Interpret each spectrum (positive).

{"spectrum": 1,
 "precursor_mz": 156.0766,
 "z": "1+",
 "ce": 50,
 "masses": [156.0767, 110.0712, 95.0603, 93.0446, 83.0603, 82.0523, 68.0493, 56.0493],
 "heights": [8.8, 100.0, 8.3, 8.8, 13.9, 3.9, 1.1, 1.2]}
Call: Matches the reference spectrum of histidine. Formula C6H9N3O2, ion [M+H]+, structure c1nc[nH]c1CC(N)C(=O)O. Class: Organic acids and derivatives > Carboxylic acids and derivatives. Retention 12.2 min.
Peaks: 156.0767 = C6H10N3O2+ (precursor); 110.0712 = C5H8N3+ histidine immonium; 95.0603 = C5H7N2+ (CH3NO2 lost); 93.0446 = C5H5N2+ (CH5NO2 lost); 83.0603 = C4H7N2+ (*Cc1cnc[nH]1); 68.0493 = C4H6N+ (C2H4N2O2 lost); 56.0493 = C3H6N+

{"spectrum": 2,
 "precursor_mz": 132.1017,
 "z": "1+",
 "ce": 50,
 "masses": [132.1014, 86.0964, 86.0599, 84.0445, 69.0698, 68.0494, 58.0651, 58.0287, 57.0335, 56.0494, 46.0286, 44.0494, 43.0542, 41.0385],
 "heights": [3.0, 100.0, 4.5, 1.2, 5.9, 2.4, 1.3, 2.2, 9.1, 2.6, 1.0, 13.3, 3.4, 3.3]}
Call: C6H13NO2, [M+H]+: Leucine or an isomer (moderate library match). CC(C)CC(N)C(=O)O The isomer Norleucine (CCCCC(N)C(=O)O) fits about as well. Compound class: Organic acids and derivatives > Carboxylic acids and derivatives. Retention 12.2 min.
Peaks: 132.1014 = C6H14NO2+ (precursor); 86.0964 = C5H12N+ (CH2O2 lost); 69.0698 = C5H9+ (CH5NO2 lost); 44.0494 = C2H6N+ (C4H8O2 lost); 43.0542 = C3H7+ (C3H7NO2 lost); 41.0385 = C3H5+ (C3H9NO2 lost)

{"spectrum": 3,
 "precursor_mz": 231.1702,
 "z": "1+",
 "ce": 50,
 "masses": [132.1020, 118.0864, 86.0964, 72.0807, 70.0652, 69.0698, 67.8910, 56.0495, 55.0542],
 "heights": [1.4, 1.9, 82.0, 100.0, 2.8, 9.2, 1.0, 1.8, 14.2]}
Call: [M+H]+ of ValylIsoleucine (C11H22N2O3); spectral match. CCC(C)C(NC(=O)C(N)C(C)C)C(=O)O Isomers are not excluded. Belongs to Organic acids and derivatives / Carboxylic acids and derivatives. Retention 12.2 min.
Peaks: 132.1020 = C6H14NO2+ (C5H9NO lost); 86.0964 = C5H12N+; 72.0807 = C4H10N+; 70.0652 = C4H8N+; 55.0542 = C4H7+

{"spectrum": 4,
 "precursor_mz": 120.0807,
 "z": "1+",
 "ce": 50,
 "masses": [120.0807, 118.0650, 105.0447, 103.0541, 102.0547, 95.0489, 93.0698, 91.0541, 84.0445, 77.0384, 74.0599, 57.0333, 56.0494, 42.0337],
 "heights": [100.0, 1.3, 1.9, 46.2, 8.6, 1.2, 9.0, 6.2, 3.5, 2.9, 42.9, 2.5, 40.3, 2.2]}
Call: Composition C8H10N+; not identified further. May be an in-source fragment. (p = 1.00). Retention 12.2 min.
Peaks: 120.0807 = C8H10N+ (precursor); 103.0541 = C8H7+ (NH3 lost); 93.0698 = C7H9+ (HCN lost); 91.0541 = C7H7+ (CH3N lost); 77.0384 = C6H5+ (C2H5N lost); 56.0494 = C3H6N+ (C5H4 lost); 42.0337 = C2H4N+ (C6H6 lost)

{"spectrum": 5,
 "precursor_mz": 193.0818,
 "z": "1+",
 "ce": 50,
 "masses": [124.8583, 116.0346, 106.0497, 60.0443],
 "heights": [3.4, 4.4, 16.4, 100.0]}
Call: Composition C6H13N2O5+; not identified further. Likely class: Carboxylic acids and derivatives. (p = 0.99). Retention 12.2 min.
Structure candidates for C6H12N2O5 [M+H]+, most likely first: H-ser-ser-oh, NC(CO)C(=O)NC(CO)C(=O)O (0.15); something else (0.85)
Peaks: 116.0346 = C4H6NO3+ (C2H7NO2 lost); 106.0497 = C3H8NO3+ (C3H5NO2 lost); 60.0443 = C2H6NO+

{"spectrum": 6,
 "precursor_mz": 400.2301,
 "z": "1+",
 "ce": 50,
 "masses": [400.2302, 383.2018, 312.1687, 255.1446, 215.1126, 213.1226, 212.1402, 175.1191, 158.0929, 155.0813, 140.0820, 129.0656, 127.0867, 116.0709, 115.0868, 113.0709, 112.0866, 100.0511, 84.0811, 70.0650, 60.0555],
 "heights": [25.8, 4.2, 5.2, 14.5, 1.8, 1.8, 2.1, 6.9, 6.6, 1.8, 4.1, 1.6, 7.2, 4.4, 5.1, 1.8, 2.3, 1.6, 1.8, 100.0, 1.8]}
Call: C16H30N7O5+; most likely C16H29N7O5 as [M+H]+. No structure assigned. Likely class: Polypeptides. (p = 0.99). Retention 12.2 min.
Peaks: 400.2302 = C16H30N7O5+ (precursor); 255.1446 = C11H19N4O3+; 175.1191 = C6H15N4O2+; 158.0929 = C6H12N3O2+; 140.0820 = C6H10N3O+; 127.0867 = C6H11N2O+; 116.0709 = C5H10NO2+; 115.0868 = C5H11N2O+; 70.0650 = C4H8N+

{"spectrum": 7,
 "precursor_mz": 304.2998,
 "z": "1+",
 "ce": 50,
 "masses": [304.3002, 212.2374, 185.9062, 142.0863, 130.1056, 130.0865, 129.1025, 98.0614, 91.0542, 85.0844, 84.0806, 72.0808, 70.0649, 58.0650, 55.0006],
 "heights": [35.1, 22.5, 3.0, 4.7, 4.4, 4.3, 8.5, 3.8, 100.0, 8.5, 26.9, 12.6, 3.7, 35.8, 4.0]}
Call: Composition C21H38N+; not identified further. Likely class: Benzene and substituted derivatives. (p = 1.00). Retention 12.2 min.
Peaks: 304.3002 = C21H38N+ (precursor); 212.2374 = C14H30N+ (C7H8 lost); 91.0542 = C7H7+; 84.0806 = C5H10N+; 72.0808 = C4H10N+; 58.0650 = C3H8N+

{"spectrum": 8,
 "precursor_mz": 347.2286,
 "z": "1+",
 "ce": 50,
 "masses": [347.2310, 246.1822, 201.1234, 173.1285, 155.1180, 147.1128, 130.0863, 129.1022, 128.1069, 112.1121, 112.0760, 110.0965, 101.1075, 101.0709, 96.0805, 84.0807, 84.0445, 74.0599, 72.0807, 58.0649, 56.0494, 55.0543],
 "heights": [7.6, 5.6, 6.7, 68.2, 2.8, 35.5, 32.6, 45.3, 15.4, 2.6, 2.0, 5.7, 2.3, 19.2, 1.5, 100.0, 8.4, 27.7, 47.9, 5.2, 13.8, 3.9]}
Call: C15H31N4O5+; most likely C15H30N4O5 as [M+H]+. No structure assigned. Likely class: Polypeptides. (p = 1.00). Retention 12.2 min.
Structure candidates for C15H30N4O5 [M+H]+, most likely first: threonylvalyllysine, CC(C)C(NC(=O)C(N)C(C)O)C(=O)NC(CCCCN)C(=O)O (0.49); something else (0.51)
Peaks: 347.2310 = C15H31N4O5+ (precursor); 201.1234 = C9H17N2O3+; 173.1285 = C8H17N2O2+; 147.1128 = C6H15N2O2+; 130.0863 = C6H12NO2+; 129.1022 = C6H13N2O+; 128.1069 = C7H14NO+; 110.0965 = C7H12N+; 101.0709 = C4H9N2O+; 84.0807 = C5H10N+; 84.0445 = C4H6NO+; 74.0599 = C3H8NO+; 72.0807 = C4H10N+; 58.0649 = C3H8N+; 56.0494 = C3H6N+

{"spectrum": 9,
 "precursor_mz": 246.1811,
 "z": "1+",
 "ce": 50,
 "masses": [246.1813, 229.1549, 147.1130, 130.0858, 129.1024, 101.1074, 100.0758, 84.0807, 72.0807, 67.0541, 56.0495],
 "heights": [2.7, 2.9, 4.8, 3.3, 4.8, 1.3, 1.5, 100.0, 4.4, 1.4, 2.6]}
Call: C11H24N3O3+; most likely C11H23N3O3 as [M+H]+. No structure assigned. Likely class: Carboxylic acids and derivatives. (p = 1.00). Retention 12.2 min.
Structure candidates for C11H23N3O3 [M+H]+, most likely first: Lysylvaline, CC(C)C(NC(=O)C(N)CCCCN)C(=O)O (0.30); Valyllysine, CC(C)C(N)C(=O)NC(CCCCN)C(=O)O (0.05); something else (0.65)
Peaks: 246.1813 = C11H24N3O3+ (precursor); 147.1130 = C6H15N2O2+ (C5H9NO lost); 129.1024 = C6H13N2O+; 84.0807 = C5H10N+; 72.0807 = C4H10N+

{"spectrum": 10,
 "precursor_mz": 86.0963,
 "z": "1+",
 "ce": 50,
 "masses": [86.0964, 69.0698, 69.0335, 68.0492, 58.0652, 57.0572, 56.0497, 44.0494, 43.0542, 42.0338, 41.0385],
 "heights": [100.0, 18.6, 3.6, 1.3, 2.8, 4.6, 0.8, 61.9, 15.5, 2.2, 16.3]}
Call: Composition C5H12N+; not identified further. May be an in-source fragment. (p = 1.00). Retention 12.2 min.
Peaks: 86.0964 = C5H12N+ (precursor); 69.0698 = C5H9+ (NH3 lost); 58.0652 = C3H8N+ (C2H4 lost); 44.0494 = C2H6N+ (C3H6 lost); 43.0542 = C3H7+ (C2H5N lost); 41.0385 = C3H5+ (C2H7N lost)

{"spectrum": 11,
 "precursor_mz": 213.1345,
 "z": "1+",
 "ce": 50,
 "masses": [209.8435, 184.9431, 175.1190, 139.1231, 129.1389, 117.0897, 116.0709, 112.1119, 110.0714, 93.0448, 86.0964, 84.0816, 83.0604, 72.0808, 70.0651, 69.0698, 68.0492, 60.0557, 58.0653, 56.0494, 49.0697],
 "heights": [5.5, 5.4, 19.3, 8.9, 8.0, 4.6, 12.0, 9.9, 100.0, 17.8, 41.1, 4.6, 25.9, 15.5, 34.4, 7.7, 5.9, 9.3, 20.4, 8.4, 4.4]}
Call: C9H17N4O2+; most likely C9H16N4O2 as [M+H]+. No structure assigned. Likely class: Carboxylic acids and derivatives. (p = 0.93). Retention 12.2 min.
Structure candidates for C9H16N4O2 [M+H]+, most likely first: 3-aminopropyl (2S)-2-amino-3-(1H-imidazol-5-yl)propanoate, NCCCOC(=O)C(N)Cc1cnc[nH]1 (0.13); NC(Cc1cnc[nH]1)C(=O)NCCCO (in silico) (0.06); something else (0.81)
Peaks: 175.1190 = C6H15N4O2+ (C3H2 lost); 139.1231 = C8H15N2+ (CH2N2O2 lost); 129.1389 = C7H17N2+ (C2N2O2 lost); 116.0709 = C5H10NO2+ (C4H7N3 lost); 112.1119 = C7H14N+; 110.0714 = C5H8N3+; 93.0448 = C5H5N2+; 86.0964 = C5H12N+; 84.0816 = C5H10N+; 83.0604 = C4H7N2+; 72.0808 = C4H10N+; 70.0651 = C4H8N+; 69.0698 = C5H9+; 68.0492 = C4H6N+; 58.0653 = C3H8N+; 56.0494 = C3H6N+

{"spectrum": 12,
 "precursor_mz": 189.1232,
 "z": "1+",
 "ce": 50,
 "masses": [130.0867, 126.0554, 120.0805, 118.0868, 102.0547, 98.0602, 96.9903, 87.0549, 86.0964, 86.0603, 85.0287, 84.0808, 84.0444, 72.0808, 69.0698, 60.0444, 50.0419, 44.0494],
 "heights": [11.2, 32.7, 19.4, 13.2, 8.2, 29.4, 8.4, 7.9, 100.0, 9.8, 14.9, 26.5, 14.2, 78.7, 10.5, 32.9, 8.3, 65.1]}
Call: Composition C8H17N2O3+; not identified further. Likely class: Carboxylic acids and derivatives. May be an in-source fragment. (p = 1.00). Retention 12.2 min.
Peaks: 130.0867 = C6H12NO2+ (C2H5NO lost); 126.0554 = C6H8NO2+ (C2H9NO lost); 118.0868 = C5H12NO2+ (C3H5NO lost); 102.0547 = C4H8NO2+ (C4H9NO lost); 98.0602 = C5H8NO+ (C3H9NO2 lost); 87.0549 = C3H7N2O+; 86.0964 = C5H12N+; 86.0603 = C4H8NO+; 85.0287 = C4H5O2+; 84.0808 = C5H10N+; 84.0444 = C4H6NO+; 72.0808 = C4H10N+; 69.0698 = C5H9+; 60.0444 = C2H6NO+; 44.0494 = C2H6N+

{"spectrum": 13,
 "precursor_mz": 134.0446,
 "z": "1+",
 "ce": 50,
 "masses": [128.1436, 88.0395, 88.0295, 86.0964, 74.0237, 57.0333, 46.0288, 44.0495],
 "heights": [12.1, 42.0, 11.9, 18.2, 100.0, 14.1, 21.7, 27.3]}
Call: Composition C4H8NO4+; not identified further. Likely class: Carboxylic acids and derivatives. (p = 1.00). Retention 12.2 min.
Peaks: 88.0395 = C3H6NO2+ (CH2O2 lost); 74.0237 = C2H4NO2+ (C2H4O2 lost); 57.0333 = C3H5O+ (CH3NO3 lost); 46.0288 = CH4NO+ (C3H4O3 lost); 44.0495 = C2H6N+ (C2H2O4 lost)

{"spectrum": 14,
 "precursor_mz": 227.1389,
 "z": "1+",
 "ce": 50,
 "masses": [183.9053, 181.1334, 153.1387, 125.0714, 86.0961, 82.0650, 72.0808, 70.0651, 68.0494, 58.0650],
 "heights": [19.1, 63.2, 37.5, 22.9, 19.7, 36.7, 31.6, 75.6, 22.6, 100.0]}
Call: C11H19N2O3+; most likely C11H18N2O3 as [M+H]+. No structure assigned. Likely class: Carboxylic acids and derivatives. (p = 0.97). Retention 12.2 min.
Structure candidates for C11H18N2O3 [M+H]+, most likely first: cyclo(L-Leu-L-4-Hyp), CC(C)CC1NC(=O)C2CC(O)CN2C1=O (0.12); CC(C)CC1NC(=O)C2C(O)CCN2C1=O (0.10); CCC(C)C1NC(=O)C2C(O)CCN2C1=O (0.07); CCC(C)C1NC(=O)C2CCC(O)N2C1=O (0.04); Staphyloamide A, CCC(C)C1NC(=O)C2(O)CCCN2C1=O (0.04); something else (0.63)
Peaks: 181.1334 = C10H17N2O+ (CH2O2 lost); 153.1387 = C9H17N2+ (C2H2O3 lost); 125.0714 = C6H9N2O+; 86.0961 = C5H12N+; 82.0650 = C5H8N+; 72.0808 = C4H10N+; 70.0651 = C4H8N+; 68.0494 = C4H6N+; 58.0650 = C3H8N+

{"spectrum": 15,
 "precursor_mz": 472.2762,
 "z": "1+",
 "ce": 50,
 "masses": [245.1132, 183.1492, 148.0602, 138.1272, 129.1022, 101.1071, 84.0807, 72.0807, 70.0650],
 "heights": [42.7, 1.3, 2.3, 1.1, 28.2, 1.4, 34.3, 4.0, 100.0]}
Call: Composition C21H38N5O7+; not identified further. (p = 1.00). Retention 12.3 min.
Peaks: 245.1132 = C10H17N2O5+; 129.1022 = C6H13N2O+; 84.0807 = C5H10N+; 72.0807 = C4H10N+; 70.0650 = C4H8N+

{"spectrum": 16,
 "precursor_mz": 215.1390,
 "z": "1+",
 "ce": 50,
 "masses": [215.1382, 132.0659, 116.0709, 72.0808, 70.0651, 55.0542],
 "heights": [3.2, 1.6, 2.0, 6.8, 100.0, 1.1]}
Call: Composition C10H19N2O3+; not identified further. Likely class: Carboxylic acids and derivatives. May be an in-source fragment. (p = 1.00). Retention 12.3 min.
Peaks: 215.1382 = C10H19N2O3+ (precursor); 72.0808 = C4H10N+; 70.0651 = C4H8N+

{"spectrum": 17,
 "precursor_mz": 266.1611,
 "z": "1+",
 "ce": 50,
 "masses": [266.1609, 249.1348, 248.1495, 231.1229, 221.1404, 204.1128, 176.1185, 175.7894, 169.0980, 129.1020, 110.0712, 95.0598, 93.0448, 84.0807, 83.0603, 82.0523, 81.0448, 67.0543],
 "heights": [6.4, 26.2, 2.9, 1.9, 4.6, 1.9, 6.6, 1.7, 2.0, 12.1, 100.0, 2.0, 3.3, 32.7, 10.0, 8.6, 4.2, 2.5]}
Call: Composition C12H20N5O2+; not identified further. Likely class: Carboxylic acids and derivatives. (p = 0.95). Retention 12.3 min.
Peaks: 266.1609 = C12H20N5O2+ (precursor); 249.1348 = C12H17N4O2+ (NH3 lost); 176.1185 = C10H14N3+ (C2H6N2O2 lost); 129.1020 = C6H13N2O+; 110.0712 = C5H8N3+; 84.0807 = C5H10N+; 83.0603 = C4H7N2+; 81.0448 = C4H5N2+

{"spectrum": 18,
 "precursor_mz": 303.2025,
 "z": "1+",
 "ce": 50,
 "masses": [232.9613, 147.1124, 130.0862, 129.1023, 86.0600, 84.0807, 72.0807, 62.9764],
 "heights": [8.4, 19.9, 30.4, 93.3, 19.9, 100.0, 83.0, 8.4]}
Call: C13H27N4O4+; most likely C13H26N4O4 as [M+H]+. No structure assigned. (p = 0.98). Retention 12.3 min.
Structure candidates for C13H26N4O4 [M+H]+, most likely first: Lys-Val-Gly, CC(C)C(NC(=O)C(N)CCCCN)C(=O)NCC(=O)O (0.10); glycylvalyllysine, CC(C)C(NC(=O)CN)C(=O)NC(CCCCN)C(=O)O (0.09); something else (0.81)
Peaks: 147.1124 = C6H15N2O2+; 130.0862 = C6H12NO2+; 129.1023 = C6H13N2O+; 86.0600 = C4H8NO+; 84.0807 = C5H10N+; 72.0807 = C4H10N+

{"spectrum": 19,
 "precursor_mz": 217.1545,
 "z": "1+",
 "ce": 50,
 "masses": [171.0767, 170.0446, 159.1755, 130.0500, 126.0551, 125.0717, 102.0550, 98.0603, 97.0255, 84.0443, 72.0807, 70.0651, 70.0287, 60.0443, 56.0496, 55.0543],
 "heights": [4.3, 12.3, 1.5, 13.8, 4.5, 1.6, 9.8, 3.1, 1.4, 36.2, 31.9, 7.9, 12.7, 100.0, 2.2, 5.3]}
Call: C10H21N2O3+; most likely C10H20N2O3 as [M+H]+. No structure assigned. Likely class: Carboxylic acids and derivatives. (p = 0.93). Retention 12.3 min.
Peaks: 130.0500 = C5H8NO3+ (C5H13N lost); 102.0550 = C4H8NO2+; 84.0443 = C4H6NO+; 72.0807 = C4H10N+; 70.0651 = C4H8N+; 70.0287 = C3H4NO+; 60.0443 = C2H6NO+; 55.0543 = C4H7+

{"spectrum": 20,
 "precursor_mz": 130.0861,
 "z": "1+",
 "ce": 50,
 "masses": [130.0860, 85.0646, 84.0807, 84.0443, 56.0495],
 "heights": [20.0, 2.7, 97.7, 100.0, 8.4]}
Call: Composition C6H12NO2+; not identified further. Likely class: Carboxylic acids and derivatives. May be an in-source fragment. (p = 1.00). Retention 12.3 min.
Peaks: 130.0860 = C6H12NO2+ (precursor); 84.0807 = C5H10N+ (CH2O2 lost); 84.0443 = C4H6NO+ (C2H6O lost); 56.0495 = C3H6N+ (C3H6O2 lost)

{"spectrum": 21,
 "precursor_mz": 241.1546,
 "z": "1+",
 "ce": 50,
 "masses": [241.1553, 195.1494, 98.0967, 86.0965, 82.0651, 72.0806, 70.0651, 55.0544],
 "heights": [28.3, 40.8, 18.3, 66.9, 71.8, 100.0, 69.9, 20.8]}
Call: Composition C12H21N2O3+; not identified further. Likely class: Carboxylic acids and derivatives. (p = 1.00). Retention 12.3 min.
Peaks: 241.1553 = C12H21N2O3+ (precursor); 195.1494 = C11H19N2O+ (CH2O2 lost); 98.0967 = C6H12N+; 86.0965 = C5H12N+; 82.0651 = C5H8N+; 72.0806 = C4H10N+; 70.0651 = C4H8N+; 55.0544 = C4H7+

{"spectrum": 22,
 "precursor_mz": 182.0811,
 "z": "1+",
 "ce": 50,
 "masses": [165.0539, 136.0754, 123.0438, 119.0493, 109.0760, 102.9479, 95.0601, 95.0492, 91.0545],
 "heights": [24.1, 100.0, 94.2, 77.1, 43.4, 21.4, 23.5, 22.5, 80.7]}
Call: [M+H]+ of Tyrosine (C9H11NO3); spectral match. NC(Cc1ccc(O)cc1)C(=O)O. Compound class: Carboxylic acids and derivatives. Retention 12.3 min.
Peaks: 165.0539 = C9H9O3+ (NH3 lost); 136.0754 = C8H10NO+ (CH2O2 lost); 123.0438 = C7H7O2+ (C2H5NO lost); 119.0493 = C8H7O+ (CH5NO2 lost); 95.0492 = C6H7O+ (C3H5NO2 lost); 91.0545 = C7H7+ (C2H5NO3 lost)

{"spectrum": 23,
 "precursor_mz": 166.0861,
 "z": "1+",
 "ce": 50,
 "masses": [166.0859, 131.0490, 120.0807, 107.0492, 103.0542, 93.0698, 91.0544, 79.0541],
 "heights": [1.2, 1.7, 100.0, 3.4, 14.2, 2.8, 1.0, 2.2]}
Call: Phenylalanine, C9H11NO2, [M+H]+, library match (level 2). SMILES c1cccc(CC(N)C(=O)O)c1. (Carboxylic acids and derivatives). Retention 12.3 min.
Peaks: 166.0859 = C9H12NO2+ (precursor); 131.0490 = C9H7O+ (H2O + NH3 lost); 120.0807 = C8H10N+ (CH2O2 lost); 107.0492 = C7H7O+ (C2H5NO lost); 103.0542 = C8H7+ (CH5NO2 lost); 93.0698 = C7H9+ (C2H3NO2 lost); 91.0544 = C7H7+ (C2H5NO2 lost); 79.0541 = C6H7+ (C3H5NO2 lost)

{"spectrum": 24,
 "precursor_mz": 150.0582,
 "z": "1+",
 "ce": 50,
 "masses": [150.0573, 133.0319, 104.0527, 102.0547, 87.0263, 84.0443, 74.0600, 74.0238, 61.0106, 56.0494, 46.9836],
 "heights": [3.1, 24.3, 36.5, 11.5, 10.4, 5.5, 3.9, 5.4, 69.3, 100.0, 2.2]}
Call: Level 2: Methionine | C5H11NO2S | [M+H]+ | CSCCC(N)C(=O)O. Belongs to Carboxylic acids and derivatives. Retention 12.3 min.
Peaks: 150.0573 = C5H12NO2S+ (precursor); 133.0319 = C5H9O2S+ (NH3 lost); 104.0527 = C4H10NS+ (CH2O2 lost); 102.0547 = C4H8NO2+ (CH4S lost); 87.0263 = C4H7S+ (CH5NO2 lost); 84.0443 = C4H6NO+ (CH6OS lost); 74.0600 = C3H8NO+ (C2H4OS lost); 74.0238 = C2H4NO2+ (C3H8S lost); 61.0106 = C2H5S+ (C3H7NO2 lost); 56.0494 = C3H6N+ (C2H6O2S lost)

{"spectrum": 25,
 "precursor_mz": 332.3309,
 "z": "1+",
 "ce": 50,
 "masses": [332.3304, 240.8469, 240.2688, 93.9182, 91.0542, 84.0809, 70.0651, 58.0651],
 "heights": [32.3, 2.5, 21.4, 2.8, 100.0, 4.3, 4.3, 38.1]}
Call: Composition C23H42N+; not identified further. Likely class: Benzene and substituted derivatives. (p = 1.00). Retention 12.3 min.
Peaks: 332.3304 = C23H42N+ (precursor); 240.2688 = C16H34N+ (C7H8 lost); 91.0542 = C7H7+; 84.0809 = C5H10N+; 70.0651 = C4H8N+; 58.0651 = C3H8N+

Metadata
Source: Escherichia coli
MS platform: Thermo Orbitrap Exploris 240
Material: culture supernatant
Strain: clinical isolate
Time: 0 h
Dose: 4x MIC
Dataset: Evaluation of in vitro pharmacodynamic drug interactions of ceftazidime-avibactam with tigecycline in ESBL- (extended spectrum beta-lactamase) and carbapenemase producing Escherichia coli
